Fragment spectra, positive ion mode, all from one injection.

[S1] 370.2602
{"peaks": [[90.055, 0.56, "C3H8NO2+"], [91.054, 0.18, "C7H7+"], [93.070, 0.20, "C7H9+"], [107.086, 0.21, "C8H11+"], [121.101, 0.34, "C9H13+"], [147.117, 0.17, "C11H15+"], [263.201, 0.36, "C17H27O2+ (loss of C3H9NO3)"], [334.238, 0.38, "C20H32NO3+ (loss of 2 H2O)"], [352.249, 1.00, "C20H34NO4+ (loss of H2O)"], [353.251, 0.20]]}
Interpretation: The ion is C20H36NO5+. RT 586 s.

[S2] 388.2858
{"peaks": [[105.070, 1.00, "C8H9+"], [106.073, 0.10], [121.065, 0.10, "C8H9O+"], [388.283, 0.19, "C24H38NO3+ (precursor)"]]}
Interpretation: The ion is C24H38NO3+. RT 544 s.

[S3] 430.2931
{"peaks": [[74.060, 0.55, "C3H8NO+"], [90.055, 0.26, "C3H8NO2+"], [133.065, 0.37, "C9H9O+"], [147.077, 1.00, "C5H11N2O3+"], [256.228, 0.30, "C15H30NO2+ (loss of C6H10N2O4)"], [266.211, 0.25, "C16H28NO2+ (loss of C5H12N2O4)"], [284.222, 0.56, "C16H30NO3+ (loss of C5H10N2O3)"], [285.226, 0.12], [323.233, 0.13, "C18H31N2O3+ (loss of C3H9NO3)"], [412.280, 0.16, "C21H38N3O5+ (loss of H2O)"]]}
Interpretation: Likely formula C21H39N3O6 ([M+H]+, ion C21H40N3O6+). RT 583 s.
Structure candidates for C21H39N3O6 [M+H]+, most likely first: CCCCCCCCCCCC(=O)NC(C(=O)NCC(=O)NC(C)C(=O)O)C(C)O (in silico): 0.16 | something else: 0.84

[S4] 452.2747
{"peaks": [[337.208, 0.06, "C16H30N2NaO4+ (loss of C5H9NO2)"], [381.234, 0.17, "C18H34N2NaO5+ (loss of C3H5NO)"], [382.242, 0.05], [452.272, 1.00, "C21H39N3NaO6+ (precursor)"]]}
Interpretation: Likely formula C21H39N3O6 ([M+Na]+, ion C21H39N3NaO6+). RT 585 s.

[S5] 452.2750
{"peaks": [[337.210, 0.07, "C16H30N2NaO4+ (loss of C5H9NO2)"], [363.225, 0.05, "C18H32N2NaO4+ (loss of C3H7NO2)"], [381.238, 0.15], [382.239, 0.04], [452.272, 1.00, "C21H39N3NaO6+ (precursor)"]]}
Interpretation: Likely formula C21H39N3O6 ([M+Na]+, ion C21H39N3NaO6+). RT 586 s.

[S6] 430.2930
{"peaks": [[74.060, 0.51, "C3H8NO+"], [90.055, 0.32, "C3H8NO2+"], [133.065, 0.25, "C9H9O+"], [137.046, 0.15], [147.076, 1.00, "C5H11N2O3+"], [256.228, 0.29, "C15H30NO2+ (loss of C6H10N2O4)"], [266.211, 0.22, "C16H28NO2+ (loss of C5H12N2O4)"], [284.223, 0.57, "C16H30NO3+ (loss of C5H10N2O3)"], [323.233, 0.17, "C18H31N2O3+ (loss of C3H9NO3)"], [412.280, 0.14, "C21H38N3O5+ (loss of H2O)"]]}
Interpretation: Likely formula C21H39N3O6 ([M+H]+, ion C21H40N3O6+). Likely class: Carboxylic acids and derivatives. RT 584 s.
Structure candidates for C21H39N3O6 [M+H]+, most likely first: CCCCCCCCCCCC(=O)NC(C(=O)NCC(=O)NC(C)C(=O)O)C(C)O (in silico): 0.16 | something else: 0.84

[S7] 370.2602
{"peaks": [[90.055, 0.46, "C3H8NO2+"], [91.055, 0.12, "C7H7+"], [121.102, 0.19, "C9H13+"], [135.117, 0.12, "C10H15+"], [147.117, 0.13, "C11H15+"], [263.201, 0.42, "C17H27O2+ (loss of C3H9NO3)"], [334.238, 0.37, "C20H32NO3+ (loss of 2 H2O)"], [352.249, 1.00, "C20H34NO4+ (loss of H2O)"], [353.252, 0.23], [370.259, 0.15, "C20H36NO5+ (precursor)"]]}
Interpretation: The ion is C20H36NO5+. RT 585 s.

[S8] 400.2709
{"peaks": [[81.070, 0.27, "C6H9+"], [90.055, 1.00, "C3H8NO2+"], [93.070, 0.14, "C7H9+"], [95.086, 0.38, "C7H11+"], [109.101, 0.18, "C8H13+"], [121.103, 0.12], [336.253, 0.22, "C20H34NO3+ (loss of CH2O2 + H2O)"], [354.264, 0.48, "C20H36NO4+ (loss of CH2O2)"], [355.270, 0.11], [400.269, 0.85, "C21H38NO6+ (precursor)"]]}
Interpretation: Likely formula C21H37NO6 ([M+H]+, ion C21H38NO6+). RT 548 s.

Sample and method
Organism or sample type: Burkholderia cenocepacia
MS platform: impact II
Preparation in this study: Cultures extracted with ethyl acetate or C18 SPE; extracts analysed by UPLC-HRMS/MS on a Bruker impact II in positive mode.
Genotype: wild type
Method: positive mode, impact II
Medium: synthetic CF sputum medium (SCFM2)
Strain: J2315
Title: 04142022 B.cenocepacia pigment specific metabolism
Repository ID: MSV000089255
